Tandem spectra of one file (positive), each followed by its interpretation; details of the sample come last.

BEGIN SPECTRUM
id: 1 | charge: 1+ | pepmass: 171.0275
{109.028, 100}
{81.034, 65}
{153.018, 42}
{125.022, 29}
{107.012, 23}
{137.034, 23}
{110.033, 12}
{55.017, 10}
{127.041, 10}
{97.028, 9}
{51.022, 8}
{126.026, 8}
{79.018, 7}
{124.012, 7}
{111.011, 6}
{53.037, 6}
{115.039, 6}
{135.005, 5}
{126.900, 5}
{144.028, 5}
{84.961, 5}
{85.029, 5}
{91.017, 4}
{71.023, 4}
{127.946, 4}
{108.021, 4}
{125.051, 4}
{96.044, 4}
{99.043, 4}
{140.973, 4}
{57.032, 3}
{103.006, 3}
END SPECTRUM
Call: The precursor loses H2O (water) to 153.018, CH2O2 (formic acid (or H2O + CO)) to 125.022. C7H6O5, [M+H]+: Gallic acid or an isomer (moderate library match). O=C(O)c1cc(O)c(O)c(O)c1. Class: Benzenoids > Benzene and substituted derivatives. RT 2.3 min.

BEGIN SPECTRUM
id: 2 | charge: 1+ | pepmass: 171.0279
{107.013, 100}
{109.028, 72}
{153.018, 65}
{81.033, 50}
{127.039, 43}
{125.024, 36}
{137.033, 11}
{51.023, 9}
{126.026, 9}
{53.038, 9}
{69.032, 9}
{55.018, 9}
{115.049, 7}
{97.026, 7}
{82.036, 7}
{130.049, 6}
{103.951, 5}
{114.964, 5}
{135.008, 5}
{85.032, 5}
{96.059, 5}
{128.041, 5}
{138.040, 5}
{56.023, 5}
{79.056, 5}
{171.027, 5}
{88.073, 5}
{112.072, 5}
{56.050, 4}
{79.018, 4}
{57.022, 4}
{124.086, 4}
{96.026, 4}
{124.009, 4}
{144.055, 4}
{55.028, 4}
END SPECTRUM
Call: Main product ions: 153.018 C7H5O4+, 127.039 C6H7O3+, 109.028 C6H5O2+, 81.033 C5H5O+. C7H6O5, [M+H]+: Gallic acid or an isomer (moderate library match). O=C(O)c1cc(O)c(O)c(O)c1. Class: Benzene and substituted derivatives. RT 2.3 min.

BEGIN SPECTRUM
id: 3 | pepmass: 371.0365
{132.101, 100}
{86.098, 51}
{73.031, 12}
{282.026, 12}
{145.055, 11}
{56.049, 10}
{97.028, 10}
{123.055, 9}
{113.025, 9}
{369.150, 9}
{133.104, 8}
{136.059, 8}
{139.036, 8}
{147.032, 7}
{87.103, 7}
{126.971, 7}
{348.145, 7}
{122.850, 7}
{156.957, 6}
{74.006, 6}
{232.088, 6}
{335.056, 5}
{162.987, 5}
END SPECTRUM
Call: No confident match or formula. RT 2.3 min.

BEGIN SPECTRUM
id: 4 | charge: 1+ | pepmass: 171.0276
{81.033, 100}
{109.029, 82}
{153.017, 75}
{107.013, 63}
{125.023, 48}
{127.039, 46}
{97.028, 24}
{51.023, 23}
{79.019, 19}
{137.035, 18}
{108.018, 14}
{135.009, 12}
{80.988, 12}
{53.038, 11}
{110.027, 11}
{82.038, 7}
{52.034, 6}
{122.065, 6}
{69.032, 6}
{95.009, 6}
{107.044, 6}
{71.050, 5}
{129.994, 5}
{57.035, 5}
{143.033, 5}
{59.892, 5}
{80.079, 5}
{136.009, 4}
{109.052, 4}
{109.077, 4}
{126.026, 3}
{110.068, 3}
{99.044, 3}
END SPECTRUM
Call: Fragments: 153.017 C7H5O4+, 125.023 C6H5O3+, 109.029 C6H5O2+, 81.033 C5H5O+. Formula C7H6O5, ion [M+H]+. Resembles Gallic acid (c1(C(=O)O)cc(O)c(O)c(O)c1) but not peak for peak; possibly an isomer. Belongs to Benzenoids / Benzene and substituted derivatives. RT 2.3 min.

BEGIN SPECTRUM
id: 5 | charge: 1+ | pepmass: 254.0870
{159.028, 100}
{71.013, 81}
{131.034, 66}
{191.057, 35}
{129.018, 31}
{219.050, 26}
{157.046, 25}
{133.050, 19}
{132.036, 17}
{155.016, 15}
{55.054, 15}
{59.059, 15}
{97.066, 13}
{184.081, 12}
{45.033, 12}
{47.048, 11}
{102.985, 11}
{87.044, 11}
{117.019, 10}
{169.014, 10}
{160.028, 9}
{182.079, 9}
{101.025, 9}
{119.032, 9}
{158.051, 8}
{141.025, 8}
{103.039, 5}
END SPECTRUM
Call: Assigned ions: 219.050 C8H11O7+, 159.028 C6H7O5+, 133.050 C5H9O4+, 131.034 C5H7O4+, 129.018 C5H5O4+, 71.013 C3H3O2+. C8H16NO8+; most likely C8H12O8 as [M+NH4]+. No structure assigned. RT 2.3 min.
Possible structures for C8H12O8 [M+NH4]+ (probability): COC(=O)C(O)C(O)(CC(=O)O)C(=O)OC: 0.11; COC(=O)C1OC(O)C(O)OC1C(=O)OC (in silico): 0.04; other: 0.85

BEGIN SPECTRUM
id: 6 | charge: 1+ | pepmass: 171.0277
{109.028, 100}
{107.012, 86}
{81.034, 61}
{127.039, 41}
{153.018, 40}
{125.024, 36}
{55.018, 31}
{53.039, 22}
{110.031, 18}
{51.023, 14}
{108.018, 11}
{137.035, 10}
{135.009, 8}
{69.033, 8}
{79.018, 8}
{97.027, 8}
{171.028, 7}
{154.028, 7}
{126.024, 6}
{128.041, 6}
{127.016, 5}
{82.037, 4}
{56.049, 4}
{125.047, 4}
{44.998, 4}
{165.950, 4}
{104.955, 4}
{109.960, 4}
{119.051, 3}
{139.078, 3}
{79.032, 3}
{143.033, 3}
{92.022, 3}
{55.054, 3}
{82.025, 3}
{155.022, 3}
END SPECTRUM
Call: Losses: CO2 (carbon dioxide) to 127.039. C7H6O5, [M+H]+: Gallic acid or an isomer (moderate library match). O=C(O)c1cc(O)c(O)c(O)c1. Class: Benzenoids > Benzene and substituted derivatives. RT 2.3 min.

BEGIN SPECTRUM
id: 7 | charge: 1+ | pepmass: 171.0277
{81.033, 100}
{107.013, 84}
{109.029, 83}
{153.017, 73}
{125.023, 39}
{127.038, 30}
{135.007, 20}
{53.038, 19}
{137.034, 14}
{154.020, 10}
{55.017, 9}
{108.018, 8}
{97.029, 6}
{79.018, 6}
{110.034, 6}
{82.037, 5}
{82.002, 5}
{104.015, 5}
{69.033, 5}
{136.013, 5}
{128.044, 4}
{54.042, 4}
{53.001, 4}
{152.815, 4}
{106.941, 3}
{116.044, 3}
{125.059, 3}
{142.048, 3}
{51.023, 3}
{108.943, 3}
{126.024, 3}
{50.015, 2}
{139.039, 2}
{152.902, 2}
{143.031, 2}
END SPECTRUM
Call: Fragments: 153.017 C7H5O4+, 127.038 C6H7O3+, 125.023 C6H5O3+, 109.029 C6H5O2+, 81.033 C5H5O+, 53.038 C4H5+. [M+H]+ of C7H6O5. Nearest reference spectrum Gallic acid, O=C(O)c1cc(O)c(O)c(O)c1; the fit is partial, so an isomer is as likely. Belongs to Benzene and substituted derivatives. RT 2.3 min.

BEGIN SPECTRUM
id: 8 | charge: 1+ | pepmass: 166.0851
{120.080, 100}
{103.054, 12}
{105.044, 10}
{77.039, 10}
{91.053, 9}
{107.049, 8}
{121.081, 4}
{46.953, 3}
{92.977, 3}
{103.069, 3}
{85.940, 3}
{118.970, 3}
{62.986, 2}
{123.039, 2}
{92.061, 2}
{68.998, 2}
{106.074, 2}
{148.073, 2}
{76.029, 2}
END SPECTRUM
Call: Assigned ions: 120.080 C8H10N+, 107.049 C7H7O+, 103.054 C8H7+, 91.053 C7H7+, 77.039 C6H5+. Best structure, with high confidence: Phenylalanine, NC(Cc1ccccc1)C(=O)O (C9H11NO2, [M+H]+). Class: Carboxylic acids and derivatives. RT 2.8 min.
Possible structures for C9H11NO2 [M+H]+ (probability): Phenylalanine, NC(Cc1ccccc1)C(=O)O: 0.91; other: 0.09

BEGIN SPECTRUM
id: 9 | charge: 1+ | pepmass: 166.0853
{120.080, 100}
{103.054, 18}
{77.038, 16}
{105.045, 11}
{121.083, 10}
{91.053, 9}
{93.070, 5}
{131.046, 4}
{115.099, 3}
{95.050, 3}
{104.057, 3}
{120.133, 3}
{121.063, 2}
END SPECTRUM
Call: Main product ions: 120.080 C8H10N+, 103.054 C8H7+, 91.053 C7H7+, 77.038 C6H5+. Best structure, with high confidence: Phenylalanine, NC(Cc1ccccc1)C(=O)O (C9H11NO2, [M+H]+). Class: Carboxylic acids and derivatives. RT 2.8 min.
Possible structures for C9H11NO2 [M+H]+ (probability): Phenylalanine, NC(Cc1ccccc1)C(=O)O: 0.92; other: 0.08

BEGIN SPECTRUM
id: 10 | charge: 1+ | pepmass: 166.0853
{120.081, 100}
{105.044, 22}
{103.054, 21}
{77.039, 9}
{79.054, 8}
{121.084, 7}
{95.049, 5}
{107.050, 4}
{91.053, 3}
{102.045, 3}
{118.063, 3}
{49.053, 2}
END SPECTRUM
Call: Fragment formulas: 120.081 C8H10N+, 103.054 C8H7+, 91.053 C7H7+, 79.054 C6H7+, 77.039 C6H5+. Tentative: Phenylalanine (C9H11NO2, [M+H]+), O=C(O)C(N)Cc1ccccc1, or a close isomer. (Organic acids and derivatives > Carboxylic acids and derivatives). RT 2.8 min.

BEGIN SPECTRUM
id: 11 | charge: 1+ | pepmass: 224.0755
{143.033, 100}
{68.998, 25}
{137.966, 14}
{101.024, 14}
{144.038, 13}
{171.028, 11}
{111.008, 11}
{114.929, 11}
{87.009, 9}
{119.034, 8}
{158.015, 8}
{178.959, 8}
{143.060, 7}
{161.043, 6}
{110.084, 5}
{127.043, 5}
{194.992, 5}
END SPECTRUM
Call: Fragment formulas: 171.028 C7H7O5+, 143.033 C6H7O4+, 137.966 CNO7+, 111.008 C5H3O3+, 101.024 C4H5O3+, 68.998 C3HO2+. Composition C7H14NO7+; not identified further. RT 2.8 min.
Possible structures for C7H10O7 [M+NH4]+ (probability): Homocitric acid, O=C(O)CCC(O)(CC(=O)O)C(=O)O: 0.13; 3-Hydroxy-3-(methoxycarbonyl)pentanedioic acid, COC(=O)C(O)(CC(=O)O)CC(=O)O: 0.05; other: 0.82

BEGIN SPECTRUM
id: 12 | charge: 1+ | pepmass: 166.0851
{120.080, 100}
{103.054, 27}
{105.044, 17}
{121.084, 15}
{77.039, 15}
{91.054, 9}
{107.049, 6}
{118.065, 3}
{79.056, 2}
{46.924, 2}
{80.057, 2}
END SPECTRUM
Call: Peaks explained: 120.080 C8H10N+, 103.054 C8H7+. Best structure, with high confidence: Phenylalanine, NC(Cc1ccccc1)C(=O)O (C9H11NO2, [M+H]+). Class: Carboxylic acids and derivatives. RT 2.8 min.
Possible structures for C9H11NO2 [M+H]+ (probability): Phenylalanine, NC(Cc1ccccc1)C(=O)O: 0.91; other: 0.09

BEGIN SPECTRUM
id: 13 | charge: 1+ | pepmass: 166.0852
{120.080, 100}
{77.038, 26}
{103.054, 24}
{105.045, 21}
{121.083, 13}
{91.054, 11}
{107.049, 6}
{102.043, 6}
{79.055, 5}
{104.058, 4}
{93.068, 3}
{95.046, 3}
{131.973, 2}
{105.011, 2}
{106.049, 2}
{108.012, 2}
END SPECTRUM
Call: Level 3: C9H11NO2 | [M+H]+ | Phenylalanine or isomer | NC(Cc1ccccc1)C(=O)O. Belongs to Carboxylic acids and derivatives. RT 2.8 min.

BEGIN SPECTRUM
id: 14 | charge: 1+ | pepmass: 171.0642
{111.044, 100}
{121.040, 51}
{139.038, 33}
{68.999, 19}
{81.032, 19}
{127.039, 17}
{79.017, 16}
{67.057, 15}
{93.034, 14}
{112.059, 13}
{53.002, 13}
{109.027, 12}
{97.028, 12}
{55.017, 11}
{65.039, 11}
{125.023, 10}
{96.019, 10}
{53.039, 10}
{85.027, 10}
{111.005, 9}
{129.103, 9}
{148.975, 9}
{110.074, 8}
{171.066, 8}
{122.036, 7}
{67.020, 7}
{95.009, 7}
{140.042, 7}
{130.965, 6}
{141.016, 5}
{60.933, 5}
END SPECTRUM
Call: C8H11O4+; most likely C8H10O4 as [M+H]+. No structure assigned. Class: Phenols. RT 3.3 min.

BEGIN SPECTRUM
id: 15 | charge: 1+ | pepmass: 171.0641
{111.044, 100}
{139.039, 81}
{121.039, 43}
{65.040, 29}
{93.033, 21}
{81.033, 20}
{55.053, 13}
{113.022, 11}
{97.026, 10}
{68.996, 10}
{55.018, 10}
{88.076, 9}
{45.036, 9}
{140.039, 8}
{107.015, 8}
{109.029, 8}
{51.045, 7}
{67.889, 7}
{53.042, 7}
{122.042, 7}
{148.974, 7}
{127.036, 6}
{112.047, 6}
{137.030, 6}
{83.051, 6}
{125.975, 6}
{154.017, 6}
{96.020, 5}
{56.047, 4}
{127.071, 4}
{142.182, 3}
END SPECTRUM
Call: Fragment formulas: 139.039 C7H7O3+, 111.044 C6H7O2+, 93.033 C6H5O+, 81.033 C5H5O+, 65.040 C5H5+, 55.053 C4H7+. C8H11O4+; most likely C8H10O4 as [M+H]+. No structure assigned. Class: Phenols. RT 3.3 min.

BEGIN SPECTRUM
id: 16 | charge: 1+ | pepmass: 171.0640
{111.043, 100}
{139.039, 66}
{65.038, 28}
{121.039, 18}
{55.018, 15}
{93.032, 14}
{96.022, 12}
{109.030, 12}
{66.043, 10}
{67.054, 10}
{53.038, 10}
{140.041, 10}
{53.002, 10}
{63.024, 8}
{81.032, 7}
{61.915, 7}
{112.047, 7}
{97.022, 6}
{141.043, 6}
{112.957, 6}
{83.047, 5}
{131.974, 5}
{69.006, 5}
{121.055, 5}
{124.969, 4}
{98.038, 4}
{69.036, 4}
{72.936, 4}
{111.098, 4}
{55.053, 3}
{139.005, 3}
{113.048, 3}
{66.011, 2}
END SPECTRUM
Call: Peaks explained: 139.039 C7H7O3+, 111.043 C6H7O2+, 65.038 C5H5+. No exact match. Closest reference: 2,6-Dimethoxy-4-methylphenol, COc1cc(C)cc(OC)c1O ([M+H]+ 169.0859), shifted by +1.9793 (+O -CH2). That gives C8H10O4 ([M+H]+). The scaffold is a hypothesis. RT 3.3 min.

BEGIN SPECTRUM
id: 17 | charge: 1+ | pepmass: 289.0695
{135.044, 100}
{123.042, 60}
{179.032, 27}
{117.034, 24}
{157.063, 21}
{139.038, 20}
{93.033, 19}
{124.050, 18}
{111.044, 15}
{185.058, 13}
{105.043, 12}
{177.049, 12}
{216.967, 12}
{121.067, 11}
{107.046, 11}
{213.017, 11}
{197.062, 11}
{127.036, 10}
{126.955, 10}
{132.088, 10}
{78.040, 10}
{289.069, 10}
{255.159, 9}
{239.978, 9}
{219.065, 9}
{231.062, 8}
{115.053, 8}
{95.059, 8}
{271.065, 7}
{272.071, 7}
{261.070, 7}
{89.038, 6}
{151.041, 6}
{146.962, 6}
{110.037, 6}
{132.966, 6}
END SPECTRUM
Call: Peaks explained: 179.032 C9H7O4+, 157.063 C11H9O+, 135.044 C8H7O2+, 117.034 C8H5O+. Composition C15H13O6+; not identified further. RT 3.4 min.
Possible structures for C15H12O6 [M+H]+ (probability): O=C1c2cc(O)cc(O)c2OCC1c1ccc(O)c(O)c1: 0.06; 3',4',5,7-Tetrahydroxyisoflavanone, O=C1c2c(O)cc(O)cc2OCC1c1ccc(O)c(O)c1: 0.05; other: 0.89

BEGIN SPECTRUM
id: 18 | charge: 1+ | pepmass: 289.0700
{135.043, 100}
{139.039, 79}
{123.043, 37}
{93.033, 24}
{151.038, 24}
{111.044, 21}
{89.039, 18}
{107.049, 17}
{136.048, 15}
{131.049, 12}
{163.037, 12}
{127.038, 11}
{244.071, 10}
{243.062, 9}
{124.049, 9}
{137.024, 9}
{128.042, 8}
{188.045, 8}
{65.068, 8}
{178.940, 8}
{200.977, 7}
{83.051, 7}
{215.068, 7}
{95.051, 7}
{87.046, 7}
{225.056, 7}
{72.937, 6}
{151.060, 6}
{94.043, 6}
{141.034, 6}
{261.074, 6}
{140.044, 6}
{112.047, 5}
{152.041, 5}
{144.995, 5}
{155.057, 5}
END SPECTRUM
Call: Fragments: 151.038 C8H7O3+, 139.039 C7H7O3+, 135.043 C8H7O2+, 123.043 C7H7O2+, 111.044 C6H7O2+, 93.033 C6H5O+. C15H13O6+; most likely C15H12O6 as [M+H]+. No structure assigned. RT 3.5 min.
Possible structures for C15H12O6 [M+H]+ (probability): O=C1Cc2c(O)cc(O)cc2OC1c1ccc(O)c(O)c1: 0.13; 2-(3,4-dihydroxyphenyl)-4H-chromene-4,5,7-triol, Oc1cc(O)c2c(c1)OC(c1ccc(O)c(O)c1)=CC2O: 0.06; 4-(5,7-dihydroxy-2H-chromen-3-yl)benzene-1,2,3-triol, Oc1cc(O)c2c(c1)OCC(c1ccc(O)c(O)c1O)=C2: 0.03; other: 0.78

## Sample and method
Species: Nepenthes x ventrata
MS platform: Bruker Daltonics maXis series
Sample metadata: extract: polar (methanol buffer); time: 72 h; method: concentrated injection, positive mode; material: pitcher tissue; treatment: fed Drosophila melanogaster
Dataset: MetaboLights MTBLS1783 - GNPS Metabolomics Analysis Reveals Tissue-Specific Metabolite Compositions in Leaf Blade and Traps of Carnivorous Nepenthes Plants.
